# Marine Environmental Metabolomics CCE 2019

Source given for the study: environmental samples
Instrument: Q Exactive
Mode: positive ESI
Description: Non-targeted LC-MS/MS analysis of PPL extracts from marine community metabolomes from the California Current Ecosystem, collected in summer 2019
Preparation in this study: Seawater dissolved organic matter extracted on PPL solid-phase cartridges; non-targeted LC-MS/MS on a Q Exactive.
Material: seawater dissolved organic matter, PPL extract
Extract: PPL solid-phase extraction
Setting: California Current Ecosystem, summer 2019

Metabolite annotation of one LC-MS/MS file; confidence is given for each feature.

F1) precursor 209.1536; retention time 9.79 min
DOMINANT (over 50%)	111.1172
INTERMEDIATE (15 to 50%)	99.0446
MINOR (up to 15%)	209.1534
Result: The ion is C13H21O2+.
Peaks: 99.0446 = C5H7O2+; 111.1172 = C8H15+ (loss of C5H6O2); 209.1534 = precursor

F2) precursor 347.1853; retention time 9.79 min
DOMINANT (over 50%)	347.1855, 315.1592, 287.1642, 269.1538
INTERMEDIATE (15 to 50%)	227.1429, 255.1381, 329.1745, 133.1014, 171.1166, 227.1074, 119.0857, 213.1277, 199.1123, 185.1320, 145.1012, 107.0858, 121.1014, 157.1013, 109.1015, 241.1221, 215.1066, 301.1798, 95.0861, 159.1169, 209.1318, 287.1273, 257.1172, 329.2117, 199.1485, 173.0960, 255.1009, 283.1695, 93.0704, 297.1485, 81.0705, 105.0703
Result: The ion is C20H27O5+.
Peaks: 81.0705 = C6H9+; 93.0704 = C7H9+; 95.0861 = C7H11+; 105.0703 = C8H9+; 107.0858 = C8H11+; 109.1015 = C8H13+; 119.0857 = C9H11+; 121.1014 = C9H13+; 133.1014 = C10H13+; 145.1012 = C11H13+; 157.1013 = C12H13+; 159.1169 = C12H15+; 171.1166 = C13H15+; 173.0960 = C12H13O+; 185.1320 = C14H17+; 199.1123 = C14H15O+; 199.1485 = C15H19+; 213.1277 = C15H17O+; 215.1066 = C14H15O2+; 227.1074 = C15H15O2+; 227.1429 = C16H19O+; 241.1221 = C16H17O2+; 255.1381 = C17H19O2+ (loss of C3H8O3); 257.1172 = C16H17O3+ (loss of C4H10O2); 269.1538 = C18H21O2+ (loss of C2H6O3); 283.1695 = C19H23O2+ (loss of CH2O2 + H2O); 287.1642 = C18H23O3+ (loss of C2H4O2); 297.1485 = C19H21O3+ (loss of CH6O2); 301.1798 = C19H25O3+ (loss of CH2O2); 315.1592 = C19H23O4+ (loss of CH4O); 347.1855 = precursor

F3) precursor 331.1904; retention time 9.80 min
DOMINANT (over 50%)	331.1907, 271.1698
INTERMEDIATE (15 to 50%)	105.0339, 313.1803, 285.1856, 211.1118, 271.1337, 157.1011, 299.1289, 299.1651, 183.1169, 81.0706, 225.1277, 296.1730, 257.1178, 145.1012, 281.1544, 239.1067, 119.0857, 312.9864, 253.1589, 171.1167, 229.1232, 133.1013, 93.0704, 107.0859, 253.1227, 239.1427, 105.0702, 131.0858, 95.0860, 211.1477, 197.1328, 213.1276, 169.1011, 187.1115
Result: Formula only (level 4): ion C20H27O4+; adduct uncertain.
Peaks: 81.0706 = C6H9+; 93.0704 = C7H9+; 95.0860 = C7H11+; 105.0339 = C7H5O+; 105.0702 = C8H9+; 107.0859 = C8H11+; 119.0857 = C9H11+; 131.0858 = C10H11+; 133.1013 = C10H13+; 145.1012 = C11H13+; 157.1011 = C12H13+; 169.1011 = C13H13+; 171.1167 = C13H15+; 183.1169 = C14H15+; 187.1115 = C13H15O+; 197.1328 = C15H17+; 211.1118 = C15H15O+; 213.1276 = C15H17O+; 225.1277 = C16H17O+; 229.1232 = C15H17O2+; 253.1227 = C17H17O2+ (loss of C3H10O2); 253.1589 = C18H21O+ (loss of C2H6O3); 257.1178 = C16H17O3+ (loss of C4H10O); 271.1337 = C17H19O3+ (loss of C3H8O); 271.1698 = C18H23O2+ (loss of C2H4O2); 281.1544 = C19H21O2+ (loss of CH6O2); 285.1856 = C19H25O2+ (loss of CH2O2); 299.1651 = C19H23O3+ (loss of CH4O); 313.1803 = C20H25O3+ (loss of H2O); 331.1907 = precursor
